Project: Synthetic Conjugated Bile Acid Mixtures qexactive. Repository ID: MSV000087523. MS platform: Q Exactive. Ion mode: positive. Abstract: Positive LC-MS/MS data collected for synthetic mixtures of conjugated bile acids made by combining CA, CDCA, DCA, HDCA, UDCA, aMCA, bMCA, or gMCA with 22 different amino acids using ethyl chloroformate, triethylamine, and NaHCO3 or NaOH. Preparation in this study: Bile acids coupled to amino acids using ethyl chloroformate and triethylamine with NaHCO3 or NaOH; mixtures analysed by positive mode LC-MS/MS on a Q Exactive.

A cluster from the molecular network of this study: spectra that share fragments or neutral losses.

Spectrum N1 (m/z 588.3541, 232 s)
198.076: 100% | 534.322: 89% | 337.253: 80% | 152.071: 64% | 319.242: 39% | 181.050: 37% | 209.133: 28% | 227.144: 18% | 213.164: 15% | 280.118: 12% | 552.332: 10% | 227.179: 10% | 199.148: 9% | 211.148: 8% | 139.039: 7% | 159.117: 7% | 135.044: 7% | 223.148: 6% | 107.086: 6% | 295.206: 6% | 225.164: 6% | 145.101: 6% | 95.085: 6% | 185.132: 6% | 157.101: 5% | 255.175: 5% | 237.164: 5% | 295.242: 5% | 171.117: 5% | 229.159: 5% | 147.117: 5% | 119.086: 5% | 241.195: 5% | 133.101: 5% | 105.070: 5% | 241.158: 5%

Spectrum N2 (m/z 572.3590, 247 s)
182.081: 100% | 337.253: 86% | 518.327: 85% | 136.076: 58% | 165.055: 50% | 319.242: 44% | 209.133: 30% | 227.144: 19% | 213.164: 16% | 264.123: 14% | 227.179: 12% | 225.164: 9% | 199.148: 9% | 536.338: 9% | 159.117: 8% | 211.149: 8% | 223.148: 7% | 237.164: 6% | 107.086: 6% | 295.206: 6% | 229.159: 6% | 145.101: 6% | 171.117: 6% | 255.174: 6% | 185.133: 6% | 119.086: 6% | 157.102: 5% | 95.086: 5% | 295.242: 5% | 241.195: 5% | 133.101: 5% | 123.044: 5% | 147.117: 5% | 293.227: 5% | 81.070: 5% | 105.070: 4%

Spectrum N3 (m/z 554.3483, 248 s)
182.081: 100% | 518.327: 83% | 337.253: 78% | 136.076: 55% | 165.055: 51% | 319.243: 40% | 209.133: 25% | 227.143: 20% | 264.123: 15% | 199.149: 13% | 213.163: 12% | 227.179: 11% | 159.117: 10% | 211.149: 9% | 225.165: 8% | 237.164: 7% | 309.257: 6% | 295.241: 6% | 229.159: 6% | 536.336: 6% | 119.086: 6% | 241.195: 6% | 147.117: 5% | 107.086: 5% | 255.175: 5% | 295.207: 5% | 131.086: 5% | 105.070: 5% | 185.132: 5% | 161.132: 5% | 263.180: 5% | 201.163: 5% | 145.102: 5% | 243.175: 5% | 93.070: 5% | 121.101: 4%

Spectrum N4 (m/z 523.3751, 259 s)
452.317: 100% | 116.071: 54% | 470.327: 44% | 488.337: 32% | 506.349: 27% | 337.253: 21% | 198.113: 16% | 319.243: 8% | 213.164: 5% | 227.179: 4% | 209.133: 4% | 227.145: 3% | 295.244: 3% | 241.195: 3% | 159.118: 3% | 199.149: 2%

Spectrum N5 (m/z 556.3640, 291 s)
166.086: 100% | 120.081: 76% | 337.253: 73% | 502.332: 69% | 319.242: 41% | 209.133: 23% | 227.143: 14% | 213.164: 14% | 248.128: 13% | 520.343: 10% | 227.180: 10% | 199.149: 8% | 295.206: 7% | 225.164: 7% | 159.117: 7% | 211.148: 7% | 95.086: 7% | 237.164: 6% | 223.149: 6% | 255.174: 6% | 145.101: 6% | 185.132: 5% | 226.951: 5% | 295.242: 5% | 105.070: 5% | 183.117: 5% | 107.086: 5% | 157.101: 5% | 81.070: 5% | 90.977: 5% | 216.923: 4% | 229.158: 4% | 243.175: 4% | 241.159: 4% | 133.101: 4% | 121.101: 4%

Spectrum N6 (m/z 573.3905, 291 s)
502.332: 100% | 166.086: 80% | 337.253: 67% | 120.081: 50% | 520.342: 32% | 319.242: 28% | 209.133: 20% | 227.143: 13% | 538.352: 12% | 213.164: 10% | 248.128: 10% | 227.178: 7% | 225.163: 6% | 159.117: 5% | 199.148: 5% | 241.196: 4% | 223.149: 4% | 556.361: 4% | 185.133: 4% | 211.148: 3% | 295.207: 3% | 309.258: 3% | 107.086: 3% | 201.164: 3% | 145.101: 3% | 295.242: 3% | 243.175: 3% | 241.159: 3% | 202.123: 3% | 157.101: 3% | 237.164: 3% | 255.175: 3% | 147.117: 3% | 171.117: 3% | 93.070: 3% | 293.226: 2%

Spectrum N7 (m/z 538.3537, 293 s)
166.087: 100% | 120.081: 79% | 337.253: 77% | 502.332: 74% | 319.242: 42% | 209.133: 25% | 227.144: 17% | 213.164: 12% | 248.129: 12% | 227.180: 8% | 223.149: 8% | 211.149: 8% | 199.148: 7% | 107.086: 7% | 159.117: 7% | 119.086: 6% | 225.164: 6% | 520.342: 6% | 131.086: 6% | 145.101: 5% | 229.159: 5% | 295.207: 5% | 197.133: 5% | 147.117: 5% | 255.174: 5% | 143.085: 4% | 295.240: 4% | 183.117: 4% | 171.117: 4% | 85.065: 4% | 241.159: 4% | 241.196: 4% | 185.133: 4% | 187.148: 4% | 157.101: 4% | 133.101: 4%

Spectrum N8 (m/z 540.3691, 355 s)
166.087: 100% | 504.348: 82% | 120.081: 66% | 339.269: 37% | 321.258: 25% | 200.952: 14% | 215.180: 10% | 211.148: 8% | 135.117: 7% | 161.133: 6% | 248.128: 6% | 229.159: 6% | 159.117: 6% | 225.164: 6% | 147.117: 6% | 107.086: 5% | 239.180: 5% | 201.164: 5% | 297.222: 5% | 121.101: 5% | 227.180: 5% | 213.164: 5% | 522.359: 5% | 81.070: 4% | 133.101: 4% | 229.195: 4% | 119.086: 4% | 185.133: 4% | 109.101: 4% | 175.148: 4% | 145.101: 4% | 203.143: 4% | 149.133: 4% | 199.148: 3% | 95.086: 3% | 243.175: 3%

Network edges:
N1 = N2 +O (15.995)
N2 = N3 +H2O (18.011)
N2 = N5 +O (15.995)
N3 = N7 +O (15.995)
N6 = N5 +H3N (17.027)
N8 = N7 +H2 (2.015)
N6 = N4 +C4H2 (50.015)

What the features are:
N2: [M+H]+, C33H49NO7, CC(CCC(=O)NC(Cc1ccc(O)cc1)C(=O)O)C1CCC2C3C(O)CC4CC(O)CCC4(C)C3CC(O)C12C, Tyr-CA [level 2]
N1: Putatively Ldopa-ca (C33H49NO8, [M+H]+): C1CC(C(C)CCC(=O)NC(Cc2ccc(O)c(O)c2)C(=O)O)C2(C)C(O)CC3C(C(O)CC4CC(O)CCC43C)C12
N3: Level 2: Tyr-CA | C33H49NO7 | [M+H-H2O]+ | CC(CCC(=O)NC(Cc1ccc(O)cc1)C(=O)O)C1CCC2C3C(O)CC4CC(O)CCC4(C)C3CC(O)C12C Isomers are not excluded.
N5: C33H49NO6, seen as [M+H]+. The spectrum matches Phe-CA, CC(CCC(=O)NC(Cc1ccccc1)C(=O)O)C1CCC2C3C(O)CC4CC(O)CCC4(C)C3CC(O)C12C (MSI level 2).
N7: Ion formula C33H48NO5+; adduct and structure open. Class: Steroids and steroid derivatives.
N6: Likely formula C33H49NO6 ([M+NH4]+, ion C33H53N2O6+). Class: Steroids and steroid derivatives. (p = 0.98)
N8: [M+H]+ of Phe-DCA (C33H49NO5); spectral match. CC(CCC(=O)NC(Cc1ccccc1)C(=O)O)C1CCC2C3CCC4CC(O)CCC4(C)C3CC(O)C12C Could also be Phe-HDCA (CC(CCC(=O)NC(Cc1ccccc1)C(=O)O)C1CCC2C3CC(O)C4CC(O)CCC4(C)C3CCC12C).
N4: [M+NH4]+, C29H47NO6, CC(CCC(=O)N1CCCC1C(=O)O)C1CCC2C3C(O)CC4CC(O)CCC4(C)C3CC(O)C12C, Pro-CA [level 2]
